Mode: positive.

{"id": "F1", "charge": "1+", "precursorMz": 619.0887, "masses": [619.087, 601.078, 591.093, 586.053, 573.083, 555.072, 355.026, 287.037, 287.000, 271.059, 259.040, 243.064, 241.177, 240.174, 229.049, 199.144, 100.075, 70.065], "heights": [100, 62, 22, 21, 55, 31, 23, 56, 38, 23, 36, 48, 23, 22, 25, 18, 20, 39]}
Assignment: Formula C20H24BrFN8O9 ([M+H]+), rings plus double bonds: 12. No structure assigned. tR 5.8 min.
Annotated peaks: 619.087: precursor; 601.078: C20H23BrFN8O8+ (H2O lost); 591.093: C19H25BrFN8O8+ (CO lost); 586.053: C19H20BrFN8O8+•; 573.083: C19H23BrFN8O7+ (CH2O2 lost); 555.072: C19H21BrFN8O6+ (CH2O2 + H2O lost); 243.064: C14H11O4+; 199.144: C10H19N2O2+; 100.075: C5H10NO+; 70.065: C4H8N+

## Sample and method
Organism: Alternaria
MS platform: Q Exactive
Preparation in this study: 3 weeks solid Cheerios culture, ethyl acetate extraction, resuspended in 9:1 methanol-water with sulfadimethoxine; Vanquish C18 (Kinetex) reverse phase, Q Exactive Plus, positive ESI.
Sample metadata: time: 3 weeks; method: C18 reverse phase, positive ESI, Q Exactive; material: fungal culture extract; extract: ethyl acetate
Data set: Chemical and Genetic Fungal Diversity
Keywords: LCMS, ALTERNARIA
MassIVE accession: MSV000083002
